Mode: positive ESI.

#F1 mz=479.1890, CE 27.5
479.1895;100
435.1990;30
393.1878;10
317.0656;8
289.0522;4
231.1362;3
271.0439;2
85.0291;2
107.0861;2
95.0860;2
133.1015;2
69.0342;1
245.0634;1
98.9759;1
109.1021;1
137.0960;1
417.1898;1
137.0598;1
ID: C22H32NaO10+; most likely C22H32O10 as [M+Na]+. No structure assigned. (p = 0.92).
Ranked candidates for C22H32O10 [M+Na]+: CC1=CC(=O)CC(C)(C)C1C=CC(C)OC1OC(COC(=O)CC(=O)O)C(O)C(O)C1O (in silico), p=16%; other, p=84%
Assigned peaks: m/z 69.0342 C4H5O+; m/z 85.0291 C4H5O2+; m/z 95.0860 C7H11+; m/z 107.0861 C8H11+; m/z 109.1021 C8H13+; m/z 133.1015 C10H13+; m/z 137.0960 C9H13O+; m/z 231.1362 C13H20NaO2+; m/z 245.0634 C8H14NaO7+; m/z 271.0439 C9H12NaO8+; m/z 417.1898 C21H30NaO7+ (loss of CH2O3); m/z 435.1990 C21H32NaO8+ (loss of CO2); m/z 479.1895 C22H32NaO10+ (precursor)

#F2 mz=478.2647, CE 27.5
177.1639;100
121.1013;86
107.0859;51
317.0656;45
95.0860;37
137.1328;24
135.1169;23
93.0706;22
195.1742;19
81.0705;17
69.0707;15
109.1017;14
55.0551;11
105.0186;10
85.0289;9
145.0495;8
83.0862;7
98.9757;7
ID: C22H40NO10+; most likely C22H36O10 as [M+NH4]+. No structure assigned. (p = 0.97).
Assigned peaks: m/z 55.0551 C4H7+; m/z 69.0707 C5H9+; m/z 81.0705 C6H9+; m/z 83.0862 C6H11+; m/z 85.0289 C4H5O2+; m/z 93.0706 C7H9+; m/z 95.0860 C7H11+; m/z 105.0186 C3H5O4+; m/z 107.0859 C8H11+; m/z 109.1017 C8H13+; m/z 121.1013 C9H13+; m/z 135.1169 C10H15+; m/z 137.1328 C10H17+; m/z 145.0495 C6H9O4+; m/z 177.1639 C13H21+; m/z 195.1742 C13H23O+

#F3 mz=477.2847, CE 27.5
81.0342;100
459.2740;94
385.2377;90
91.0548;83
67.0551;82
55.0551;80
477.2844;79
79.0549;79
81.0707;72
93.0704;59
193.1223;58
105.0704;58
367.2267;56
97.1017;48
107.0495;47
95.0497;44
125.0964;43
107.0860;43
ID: Composition C27H41O7+; not identified further. (p = 0.95).
Assigned peaks: m/z 55.0551 C4H7+; m/z 67.0551 C5H7+; m/z 79.0549 C6H7+; m/z 81.0342 C5H5O+; m/z 81.0707 C6H9+; m/z 91.0548 C7H7+; m/z 93.0704 C7H9+; m/z 95.0497 C6H7O+; m/z 97.1017 C7H13+; m/z 105.0704 C8H9+; m/z 107.0495 C7H7O+; m/z 107.0860 C8H11+; m/z 125.0964 C8H13O+; m/z 193.1223 C12H17O2+; m/z 367.2267 C24H31O3+; m/z 385.2377 C24H33O4+ (loss of C3H8O3); m/z 459.2740 C27H39O6+ (loss of H2O); m/z 477.2844 C27H41O7+ (precursor)

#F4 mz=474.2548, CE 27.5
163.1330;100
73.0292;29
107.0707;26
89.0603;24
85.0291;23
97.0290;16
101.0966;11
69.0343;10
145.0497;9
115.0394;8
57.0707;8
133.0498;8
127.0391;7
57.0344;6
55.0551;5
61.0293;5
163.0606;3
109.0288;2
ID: C19H40NO12+; most likely C19H36O12 as [M+NH4]+. No structure assigned. Class: Organooxygen compounds. (p = 0.97).
Assigned peaks: m/z 55.0551 C4H7+; m/z 57.0344 C3H5O+; m/z 57.0707 C4H9+; m/z 61.0293 C2H5O2+; m/z 69.0343 C4H5O+; m/z 73.0292 C3H5O2+; m/z 85.0291 C4H5O2+; m/z 89.0603 C4H9O2+; m/z 97.0290 C5H5O2+; m/z 101.0966 C6H13O+; m/z 107.0707 C4H11O3+; m/z 115.0394 C5H7O3+; m/z 127.0391 C6H7O3+; m/z 133.0498 C5H9O4+; m/z 145.0497 C6H9O4+; m/z 163.1330 C8H19O3+

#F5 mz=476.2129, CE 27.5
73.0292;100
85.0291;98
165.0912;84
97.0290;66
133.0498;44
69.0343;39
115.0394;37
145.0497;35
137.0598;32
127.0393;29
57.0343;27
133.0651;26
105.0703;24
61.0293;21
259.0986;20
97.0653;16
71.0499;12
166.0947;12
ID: C21H34NO11+; most likely C21H30O11 as [M+NH4]+. No structure assigned. Class: Organooxygen compounds. (p = 0.95).
Ranked candidates for C21H30O11 [M+NH4]+: Gein, C=CCc1ccc(OC2OC(COC3OCC(O)C(O)C3O)C(O)C(O)C2O)c(OC)c1, p=44%; other, p=56%
Assigned peaks: m/z 57.0343 C3H5O+; m/z 61.0293 C2H5O2+; m/z 69.0343 C4H5O+; m/z 71.0499 C4H7O+; m/z 73.0292 C3H5O2+; m/z 85.0291 C4H5O2+; m/z 97.0290 C5H5O2+; m/z 97.0653 C6H9O+; m/z 105.0703 C8H9+; m/z 115.0394 C5H7O3+; m/z 127.0393 C6H7O3+; m/z 133.0498 C5H9O4+; m/z 133.0651 C9H9O+; m/z 137.0598 C8H9O2+; m/z 145.0497 C6H9O4+; m/z 165.0912 C10H13O2+

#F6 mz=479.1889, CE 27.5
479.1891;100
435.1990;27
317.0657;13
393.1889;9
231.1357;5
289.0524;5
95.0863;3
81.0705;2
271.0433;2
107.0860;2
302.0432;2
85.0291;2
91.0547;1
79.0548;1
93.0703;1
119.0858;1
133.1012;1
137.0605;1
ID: C22H32NaO10+; most likely C22H32O10 as [M+Na]+. No structure assigned. (p = 0.94).
Ranked candidates for C22H32O10 [M+Na]+: CC1=CC(=O)CC(C)(C)C1C=CC(C)OC1OC(COC(=O)CC(=O)O)C(O)C(O)C1O (in silico), p=10%; other, p=90%
Assigned peaks: m/z 79.0548 C6H7+; m/z 81.0705 C6H9+; m/z 85.0291 C4H5O2+; m/z 91.0547 C7H7+; m/z 93.0703 C7H9+; m/z 95.0863 C7H11+; m/z 107.0860 C8H11+; m/z 119.0858 C9H11+; m/z 133.1012 C10H13+; m/z 137.0605 C8H9O2+; m/z 231.1357 C13H20NaO2+; m/z 271.0433 C9H12NaO8+; m/z 393.1889 C19H30NaO7+ (loss of C3H2O3); m/z 435.1990 C21H32NaO8+ (loss of CO2); m/z 479.1891 C22H32NaO10+ (precursor)

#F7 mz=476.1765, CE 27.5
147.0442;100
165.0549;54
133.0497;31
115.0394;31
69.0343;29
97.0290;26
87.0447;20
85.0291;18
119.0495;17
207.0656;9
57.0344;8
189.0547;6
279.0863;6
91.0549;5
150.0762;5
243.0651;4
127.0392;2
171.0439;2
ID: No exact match. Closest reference: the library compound, O=C(O)CCc1cc2ccoc2cc1OC1OC(COC2OCC(O)(CO)C2O)C(O)C(O)C1O ([M+NH4]+ 518.1868), shifted by -42.0106 (-C2H2O). Formula C20H26O12, [M+NH4]+. Treat the relationship as a lead only.
Assigned peaks: m/z 57.0344 C3H5O+; m/z 69.0343 C4H5O+; m/z 85.0291 C4H5O2+; m/z 87.0447 C4H7O2+; m/z 97.0290 C5H5O2+; m/z 115.0394 C5H7O3+; m/z 119.0495 C8H7O+; m/z 127.0392 C6H7O3+; m/z 133.0497 C5H9O4+; m/z 147.0442 C9H7O2+; m/z 150.0762 C5H12NO4+; m/z 165.0549 C9H9O3+; m/z 171.0439 C11H7O2+; m/z 189.0547 C11H9O3+; m/z 207.0656 C11H11O4+; m/z 243.0651 C14H11O4+; m/z 279.0863 C14H15O6+

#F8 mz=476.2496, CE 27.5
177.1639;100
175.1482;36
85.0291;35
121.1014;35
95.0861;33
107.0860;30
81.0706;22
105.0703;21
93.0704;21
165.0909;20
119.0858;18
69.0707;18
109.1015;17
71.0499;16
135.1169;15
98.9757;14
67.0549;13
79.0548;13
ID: C22H38NO10+; most likely C22H34O10 as [M+NH4]+. No structure assigned. (p = 0.95).
Assigned peaks: m/z 67.0549 C5H7+; m/z 69.0707 C5H9+; m/z 71.0499 C4H7O+; m/z 79.0548 C6H7+; m/z 81.0706 C6H9+; m/z 85.0291 C4H5O2+; m/z 93.0704 C7H9+; m/z 95.0861 C7H11+; m/z 105.0703 C8H9+; m/z 107.0860 C8H11+; m/z 109.1015 C8H13+; m/z 119.0858 C9H11+; m/z 121.1014 C9H13+; m/z 135.1169 C10H15+; m/z 165.0909 C10H13O2+; m/z 175.1482 C13H19+; m/z 177.1639 C13H21+

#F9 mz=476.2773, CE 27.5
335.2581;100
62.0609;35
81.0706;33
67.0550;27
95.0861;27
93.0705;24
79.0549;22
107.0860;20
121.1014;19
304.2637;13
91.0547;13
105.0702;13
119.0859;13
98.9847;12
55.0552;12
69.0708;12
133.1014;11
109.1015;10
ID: LPE 18:3, C23H42NO7P, [M+H]+; lysophosphatidylethanolamine by its class-specific fragments.
Assigned peaks: m/z 55.0552 C4H7+; m/z 62.0609 C2H8NO+; m/z 67.0550 C5H7+; m/z 69.0708 C5H9+; m/z 79.0549 C6H7+; m/z 81.0706 C6H9+; m/z 91.0547 C7H7+; m/z 93.0705 C7H9+; m/z 95.0861 C7H11+; m/z 98.9847 H4O4P+; m/z 105.0702 C8H9+; m/z 107.0860 C8H11+; m/z 109.1015 C8H13+; m/z 119.0859 C9H11+; m/z 121.1014 C9H13+; m/z 133.1014 C10H13+; m/z 304.2637 C20H34NO+; m/z 335.2581 C21H35O3+

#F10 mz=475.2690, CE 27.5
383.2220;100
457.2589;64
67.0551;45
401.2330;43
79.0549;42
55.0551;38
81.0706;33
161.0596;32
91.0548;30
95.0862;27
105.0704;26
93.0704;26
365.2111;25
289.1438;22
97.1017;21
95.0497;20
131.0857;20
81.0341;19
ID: Composition C27H39O7+; not identified further. (p = 0.97).
Assigned peaks: m/z 55.0551 C4H7+; m/z 67.0551 C5H7+; m/z 79.0549 C6H7+; m/z 81.0341 C5H5O+; m/z 81.0706 C6H9+; m/z 91.0548 C7H7+; m/z 93.0704 C7H9+; m/z 95.0497 C6H7O+; m/z 95.0862 C7H11+; m/z 97.1017 C7H13+; m/z 105.0704 C8H9+; m/z 131.0857 C10H11+; m/z 161.0596 C10H9O2+; m/z 289.1438 C17H21O4+; m/z 365.2111 C24H29O3+; m/z 383.2220 C24H31O4+ (loss of C3H8O3); m/z 401.2330 C24H33O5+ (loss of C3H6O2); m/z 457.2589 C27H37O6+ (loss of H2O)

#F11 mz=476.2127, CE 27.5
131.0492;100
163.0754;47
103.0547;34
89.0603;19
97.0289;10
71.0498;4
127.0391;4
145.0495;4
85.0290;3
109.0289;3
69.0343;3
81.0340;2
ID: C21H34NO11+; most likely C21H30O11 as [M+NH4]+. No structure assigned. (p = 0.88).
Assigned peaks: m/z 71.0498 C4H7O+; m/z 89.0603 C4H9O2+; m/z 97.0289 C5H5O2+; m/z 103.0547 C8H7+; m/z 131.0492 C9H7O+; m/z 163.0754 C10H11O2+

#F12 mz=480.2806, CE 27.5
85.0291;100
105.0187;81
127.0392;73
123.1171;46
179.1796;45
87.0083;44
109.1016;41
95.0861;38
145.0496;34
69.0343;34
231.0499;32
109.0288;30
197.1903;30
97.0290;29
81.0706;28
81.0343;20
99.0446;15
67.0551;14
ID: C22H42NO10+; most likely C22H38O10 as [M+NH4]+. No structure assigned. (p = 0.97).
Assigned peaks: m/z 67.0551 C5H7+; m/z 69.0343 C4H5O+; m/z 81.0343 C5H5O+; m/z 81.0706 C6H9+; m/z 85.0291 C4H5O2+; m/z 87.0083 C3H3O3+; m/z 95.0861 C7H11+; m/z 97.0290 C5H5O2+; m/z 99.0446 C5H7O2+; m/z 105.0187 C3H5O4+; m/z 109.0288 C6H5O2+; m/z 109.1016 C8H13+; m/z 123.1171 C9H15+; m/z 127.0392 C6H7O3+; m/z 145.0496 C6H9O4+; m/z 179.1796 C13H23+; m/z 197.1903 C13H25O+; m/z 231.0499 C9H11O7+

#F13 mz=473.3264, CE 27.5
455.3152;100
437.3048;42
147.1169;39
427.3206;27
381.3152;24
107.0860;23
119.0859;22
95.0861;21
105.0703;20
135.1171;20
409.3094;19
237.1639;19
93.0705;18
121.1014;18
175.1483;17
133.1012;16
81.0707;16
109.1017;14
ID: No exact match. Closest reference: Asiatic Acid, CC1CCC2(C(=O)O)CCC3(C)C(=CCC4C5(C)CC(O)C(O)C(C)(CO)C5CCC43C)C2C1C ([M+H-H2O]+ 471.3469), shifted by +1.9793 (+O -CH2). Ion formula C29H45O5+. The scaffold is a hypothesis.
Assigned peaks: m/z 81.0707 C6H9+; m/z 93.0705 C7H9+; m/z 95.0861 C7H11+; m/z 105.0703 C8H9+; m/z 107.0860 C8H11+; m/z 109.1017 C8H13+; m/z 119.0859 C9H11+; m/z 121.1014 C9H13+; m/z 133.1012 C10H13+; m/z 135.1171 C10H15+; m/z 147.1169 C11H15+; m/z 175.1483 C13H19+; m/z 427.3206 C28H43O3+ (loss of CH2O2); m/z 437.3048 C29H41O3+ (loss of 2 H2O); m/z 455.3152 C29H43O4+ (loss of H2O)

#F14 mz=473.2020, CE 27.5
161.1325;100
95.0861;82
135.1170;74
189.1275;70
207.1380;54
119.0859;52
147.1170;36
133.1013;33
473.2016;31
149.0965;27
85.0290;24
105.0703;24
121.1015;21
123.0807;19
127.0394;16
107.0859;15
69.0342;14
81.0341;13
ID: Composition C22H33O11+; not identified further. (p = 0.99).
Assigned peaks: m/z 69.0342 C4H5O+; m/z 81.0341 C5H5O+; m/z 85.0290 C4H5O2+; m/z 95.0861 C7H11+; m/z 105.0703 C8H9+; m/z 107.0859 C8H11+; m/z 119.0859 C9H11+; m/z 121.1015 C9H13+; m/z 123.0807 C8H11O+; m/z 127.0394 C6H7O3+; m/z 133.1013 C10H13+; m/z 135.1170 C10H15+; m/z 147.1170 C11H15+; m/z 149.0965 C10H13O+; m/z 161.1325 C12H17+; m/z 189.1275 C13H17O+; m/z 207.1380 C13H19O2+; m/z 473.2016 C22H33O11+ (precursor)

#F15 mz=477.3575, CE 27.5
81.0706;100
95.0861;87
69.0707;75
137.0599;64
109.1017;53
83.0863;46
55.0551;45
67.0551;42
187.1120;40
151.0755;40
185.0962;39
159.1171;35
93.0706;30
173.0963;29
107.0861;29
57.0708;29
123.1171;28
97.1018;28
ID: Composition C29H49O5+; not identified further. (p = 0.97).
Assigned peaks: m/z 55.0551 C4H7+; m/z 57.0708 C4H9+; m/z 67.0551 C5H7+; m/z 69.0707 C5H9+; m/z 81.0706 C6H9+; m/z 83.0863 C6H11+; m/z 93.0706 C7H9+; m/z 95.0861 C7H11+; m/z 97.1018 C7H13+; m/z 107.0861 C8H11+; m/z 109.1017 C8H13+; m/z 123.1171 C9H15+; m/z 137.0599 C8H9O2+; m/z 151.0755 C9H11O2+; m/z 159.1171 C12H15+; m/z 173.0963 C12H13O+; m/z 185.0962 C13H13O+; m/z 187.1120 C13H15O+

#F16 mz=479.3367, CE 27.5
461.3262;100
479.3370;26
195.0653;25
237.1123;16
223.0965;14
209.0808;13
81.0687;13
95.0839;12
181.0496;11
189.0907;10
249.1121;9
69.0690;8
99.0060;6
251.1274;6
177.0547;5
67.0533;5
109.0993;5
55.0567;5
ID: Composition C28H47O6+; not identified further. (p = 0.97).
Assigned peaks: m/z 177.0547 C10H9O3+; m/z 181.0496 C9H9O4+; m/z 189.0907 C12H13O2+; m/z 195.0653 C10H11O4+; m/z 209.0808 C11H13O4+; m/z 223.0965 C12H15O4+; m/z 237.1123 C13H17O4+; m/z 249.1121 C14H17O4+; m/z 251.1274 C14H19O4+; m/z 461.3262 C28H45O5+ (loss of H2O); m/z 479.3370 C28H47O6+ (precursor)

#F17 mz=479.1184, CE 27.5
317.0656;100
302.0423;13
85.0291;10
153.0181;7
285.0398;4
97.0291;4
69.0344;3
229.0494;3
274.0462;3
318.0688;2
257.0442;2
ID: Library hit: Isorhamnetin-3-O-glucoside; C22H22O12; [M+H]+; COc1cc(-c2oc3cc(O)cc(O)c3c(=O)c2OC2OC(CO)C(O)C(O)C2O)ccc1O. A positional isomer or stereoisomer could give the same spectrum. (Flavonoids).
Assigned peaks: m/z 69.0344 C4H5O+; m/z 85.0291 C4H5O2+; m/z 97.0291 C5H5O2+; m/z 153.0181 C7H5O4+; m/z 229.0494 C13H9O4+; m/z 257.0442 C14H9O5+; m/z 285.0398 C15H9O6+; m/z 302.0423 C15H10O7+•; m/z 317.0656 C16H13O7+

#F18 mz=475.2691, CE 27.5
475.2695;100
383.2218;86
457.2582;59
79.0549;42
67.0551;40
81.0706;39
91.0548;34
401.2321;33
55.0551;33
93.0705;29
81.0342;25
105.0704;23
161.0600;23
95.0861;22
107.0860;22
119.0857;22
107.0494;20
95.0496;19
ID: Composition C27H39O7+; not identified further. (p = 0.97).
Assigned peaks: m/z 55.0551 C4H7+; m/z 67.0551 C5H7+; m/z 79.0549 C6H7+; m/z 81.0342 C5H5O+; m/z 81.0706 C6H9+; m/z 91.0548 C7H7+; m/z 93.0705 C7H9+; m/z 95.0496 C6H7O+; m/z 95.0861 C7H11+; m/z 105.0704 C8H9+; m/z 107.0494 C7H7O+; m/z 107.0860 C8H11+; m/z 119.0857 C9H11+; m/z 161.0600 C10H9O2+; m/z 383.2218 C24H31O4+ (loss of C3H8O3); m/z 401.2321 C24H33O5+ (loss of C3H6O2); m/z 457.2582 C27H37O6+ (loss of H2O); m/z 475.2695 C27H39O7+ (precursor)

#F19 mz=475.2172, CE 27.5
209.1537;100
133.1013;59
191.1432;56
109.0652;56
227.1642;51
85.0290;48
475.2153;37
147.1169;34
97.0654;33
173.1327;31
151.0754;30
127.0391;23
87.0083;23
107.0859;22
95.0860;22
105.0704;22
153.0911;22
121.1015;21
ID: Composition C22H35O11+; not identified further. (p = 0.98).
Assigned peaks: m/z 85.0290 C4H5O2+; m/z 87.0083 C3H3O3+; m/z 95.0860 C7H11+; m/z 97.0654 C6H9O+; m/z 105.0704 C8H9+; m/z 107.0859 C8H11+; m/z 109.0652 C7H9O+; m/z 121.1015 C9H13+; m/z 127.0391 C6H7O3+; m/z 133.1013 C10H13+; m/z 147.1169 C11H15+; m/z 151.0754 C9H11O2+; m/z 153.0911 C9H13O2+; m/z 173.1327 C13H17+; m/z 191.1432 C13H19O+; m/z 209.1537 C13H21O2+; m/z 227.1642 C13H23O3+; m/z 475.2153 C22H35O11+ (precursor)

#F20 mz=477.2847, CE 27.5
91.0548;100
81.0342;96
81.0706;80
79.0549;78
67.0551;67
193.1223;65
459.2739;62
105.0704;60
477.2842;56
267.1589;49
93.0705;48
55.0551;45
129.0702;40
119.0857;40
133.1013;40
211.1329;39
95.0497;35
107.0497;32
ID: Composition C27H41O7+; not identified further. (p = 0.97).
Assigned peaks: m/z 55.0551 C4H7+; m/z 67.0551 C5H7+; m/z 79.0549 C6H7+; m/z 81.0342 C5H5O+; m/z 81.0706 C6H9+; m/z 91.0548 C7H7+; m/z 93.0705 C7H9+; m/z 95.0497 C6H7O+; m/z 105.0704 C8H9+; m/z 107.0497 C7H7O+; m/z 119.0857 C9H11+; m/z 129.0702 C10H9+; m/z 133.1013 C10H13+; m/z 193.1223 C12H17O2+; m/z 211.1329 C12H19O3+; m/z 267.1589 C15H23O4+; m/z 459.2739 C27H39O6+ (loss of H2O); m/z 477.2842 C27H41O7+ (precursor)

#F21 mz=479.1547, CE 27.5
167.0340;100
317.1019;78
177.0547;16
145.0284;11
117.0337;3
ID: Level 3: related to the [M+H]+ ion of 5-MethoxyPinocembroside, COc1cc(OC2OC(CO)C(O)C(O)C2O)cc2c1C(=O)CC(c1ccccc1)O2, with +CH2O2 (+46.0055 Da). That gives C23H26O11 ([M+H]+). The scaffold is a hypothesis.
Assigned peaks: m/z 167.0340 C8H7O4+; m/z 177.0547 C10H9O3+; m/z 317.1019 C17H17O6+

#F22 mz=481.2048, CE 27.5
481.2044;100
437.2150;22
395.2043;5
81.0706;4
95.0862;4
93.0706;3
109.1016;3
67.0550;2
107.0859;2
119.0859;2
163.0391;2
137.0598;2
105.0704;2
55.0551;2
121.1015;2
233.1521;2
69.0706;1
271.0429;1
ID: C22H34NaO10+; most likely C22H34O10 as [M+Na]+. No structure assigned. (p = 0.95).
Assigned peaks: m/z 55.0551 C4H7+; m/z 67.0550 C5H7+; m/z 69.0706 C5H9+; m/z 81.0706 C6H9+; m/z 93.0706 C7H9+; m/z 95.0862 C7H11+; m/z 105.0704 C8H9+; m/z 107.0859 C8H11+; m/z 109.1016 C8H13+; m/z 119.0859 C9H11+; m/z 121.1015 C9H13+; m/z 137.0598 C8H9O2+; m/z 163.0391 C9H7O3+; m/z 233.1521 C13H22NaO2+; m/z 271.0429 C9H12NaO8+; m/z 395.2043 C19H32NaO7+ (loss of C3H2O3); m/z 437.2150 C21H34NaO8+ (loss of CO2); m/z 481.2044 C22H34NaO10+ (precursor)

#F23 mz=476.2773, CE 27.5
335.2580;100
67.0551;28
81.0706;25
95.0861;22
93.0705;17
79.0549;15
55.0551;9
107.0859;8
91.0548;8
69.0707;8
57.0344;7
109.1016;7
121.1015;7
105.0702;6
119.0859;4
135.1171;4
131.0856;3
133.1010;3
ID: [M+H]+ of LPE 18:3, C23H42NO7P (rule-based lipid annotation).
Assigned peaks: m/z 55.0551 C4H7+; m/z 57.0344 C3H5O+; m/z 67.0551 C5H7+; m/z 69.0707 C5H9+; m/z 79.0549 C6H7+; m/z 81.0706 C6H9+; m/z 91.0548 C7H7+; m/z 93.0705 C7H9+; m/z 95.0861 C7H11+; m/z 105.0702 C8H9+; m/z 107.0859 C8H11+; m/z 109.1016 C8H13+; m/z 119.0859 C9H11+; m/z 121.1015 C9H13+; m/z 335.2580 C21H35O3+

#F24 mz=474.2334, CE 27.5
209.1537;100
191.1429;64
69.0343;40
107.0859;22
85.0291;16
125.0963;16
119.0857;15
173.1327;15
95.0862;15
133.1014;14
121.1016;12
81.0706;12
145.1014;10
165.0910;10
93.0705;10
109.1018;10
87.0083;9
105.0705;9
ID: C22H36NO10+; most likely C22H32O10 as [M+NH4]+. No structure assigned. (p = 0.96).
Assigned peaks: m/z 69.0343 C4H5O+; m/z 81.0706 C6H9+; m/z 85.0291 C4H5O2+; m/z 87.0083 C3H3O3+; m/z 93.0705 C7H9+; m/z 95.0862 C7H11+; m/z 105.0705 C8H9+; m/z 107.0859 C8H11+; m/z 109.1018 C8H13+; m/z 119.0857 C9H11+; m/z 121.1016 C9H13+; m/z 125.0963 C8H13O+; m/z 133.1014 C10H13+; m/z 145.1014 C11H13+; m/z 165.0910 C10H13O2+; m/z 173.1327 C13H17+; m/z 191.1429 C13H19O+; m/z 209.1537 C13H21O2+

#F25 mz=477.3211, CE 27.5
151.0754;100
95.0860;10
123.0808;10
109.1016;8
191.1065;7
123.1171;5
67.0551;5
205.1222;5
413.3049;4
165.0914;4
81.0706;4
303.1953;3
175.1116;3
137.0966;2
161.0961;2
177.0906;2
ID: Composition C28H45O6+; not identified further. Class: Prenol lipids. (p = 1.00).
Assigned peaks: m/z 67.0551 C5H7+; m/z 81.0706 C6H9+; m/z 95.0860 C7H11+; m/z 109.1016 C8H13+; m/z 123.0808 C8H11O+; m/z 123.1171 C9H15+; m/z 151.0754 C9H11O2+; m/z 165.0914 C10H13O2+; m/z 191.1065 C12H15O2+; m/z 205.1222 C13H17O2+; m/z 413.3049 C27H41O3+ (loss of CH2O2 + H2O)

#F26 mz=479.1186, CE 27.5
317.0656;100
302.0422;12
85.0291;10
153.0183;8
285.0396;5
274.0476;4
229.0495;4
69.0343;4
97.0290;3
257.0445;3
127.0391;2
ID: Level 2: Isorhamnetin-3-O-glucoside | C22H22O12 | [M+H]+ | COc1cc(-c2oc3cc(O)cc(O)c3c(=O)c2OC2OC(CO)C(O)C(O)C2O)ccc1O No standard was run, so an isomer is possible. Class: Phenylpropanoids and polyketides / Flavonoids.
Assigned peaks: m/z 69.0343 C4H5O+; m/z 85.0291 C4H5O2+; m/z 97.0290 C5H5O2+; m/z 127.0391 C6H7O3+; m/z 153.0183 C7H5O4+; m/z 229.0495 C13H9O4+; m/z 257.0445 C14H9O5+; m/z 285.0396 C15H9O6+; m/z 302.0422 C15H10O7+•; m/z 317.0656 C16H13O7+

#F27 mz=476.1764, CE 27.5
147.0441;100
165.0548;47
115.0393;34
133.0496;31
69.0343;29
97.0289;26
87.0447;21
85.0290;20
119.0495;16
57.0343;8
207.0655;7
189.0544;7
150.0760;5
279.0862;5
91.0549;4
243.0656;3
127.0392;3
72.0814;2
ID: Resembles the [M+NH4]+ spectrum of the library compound (O=C(O)CCc1cc2ccoc2cc1OC1OC(COC2OCC(O)(CO)C2O)C(O)C(O)C1O, m/z 518.1868); the precursor differs by -C2H2O. Ion C20H30NO12+, neutral C20H26O12. The link is tentative.
Assigned peaks: m/z 57.0343 C3H5O+; m/z 69.0343 C4H5O+; m/z 85.0290 C4H5O2+; m/z 87.0447 C4H7O2+; m/z 97.0289 C5H5O2+; m/z 115.0393 C5H7O3+; m/z 119.0495 C8H7O+; m/z 127.0392 C6H7O3+; m/z 133.0496 C5H9O4+; m/z 147.0441 C9H7O2+; m/z 150.0760 C5H12NO4+; m/z 165.0548 C9H9O3+; m/z 189.0544 C11H9O3+; m/z 207.0655 C11H11O4+; m/z 243.0656 C14H11O4+; m/z 279.0862 C14H15O6+

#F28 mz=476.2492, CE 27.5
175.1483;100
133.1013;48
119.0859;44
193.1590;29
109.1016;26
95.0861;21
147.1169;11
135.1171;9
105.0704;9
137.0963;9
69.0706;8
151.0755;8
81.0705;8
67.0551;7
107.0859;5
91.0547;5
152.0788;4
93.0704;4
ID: C22H38NO10+; most likely C22H34O10 as [M+NH4]+. No structure assigned. (p = 0.93).
Ranked candidates for C22H34O10 [M+NH4]+: CC1=CC(=O)CC(C)(C)C1CCC(C)OC1OC(COC(=O)CC(=O)O)C(O)C(O)C1O, p=26%; other, p=74%
Assigned peaks: m/z 67.0551 C5H7+; m/z 69.0706 C5H9+; m/z 81.0705 C6H9+; m/z 91.0547 C7H7+; m/z 93.0704 C7H9+; m/z 95.0861 C7H11+; m/z 105.0704 C8H9+; m/z 107.0859 C8H11+; m/z 109.1016 C8H13+; m/z 119.0859 C9H11+; m/z 133.1013 C10H13+; m/z 135.1171 C10H15+; m/z 137.0963 C9H13O+; m/z 147.1169 C11H15+; m/z 151.0755 C9H11O2+; m/z 175.1483 C13H19+; m/z 193.1590 C13H21O+

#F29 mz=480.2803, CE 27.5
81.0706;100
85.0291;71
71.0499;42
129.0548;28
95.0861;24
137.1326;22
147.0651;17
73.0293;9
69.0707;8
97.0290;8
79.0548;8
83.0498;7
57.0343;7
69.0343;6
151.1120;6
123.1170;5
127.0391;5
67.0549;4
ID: C22H42NO10+; most likely C22H38O10 as [M+NH4]+. No structure assigned. (p = 0.99).
Assigned peaks: m/z 57.0343 C3H5O+; m/z 67.0549 C5H7+; m/z 69.0343 C4H5O+; m/z 69.0707 C5H9+; m/z 71.0499 C4H7O+; m/z 73.0293 C3H5O2+; m/z 79.0548 C6H7+; m/z 81.0706 C6H9+; m/z 83.0498 C5H7O+; m/z 85.0291 C4H5O2+; m/z 95.0861 C7H11+; m/z 97.0290 C5H5O2+; m/z 123.1170 C9H15+; m/z 127.0391 C6H7O3+; m/z 129.0548 C6H9O3+; m/z 137.1326 C10H17+; m/z 147.0651 C6H11O4+; m/z 151.1120 C10H15O+

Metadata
Species named by the depositors: Ilex latifolia
Mass spectrometer: Q Exactive
Data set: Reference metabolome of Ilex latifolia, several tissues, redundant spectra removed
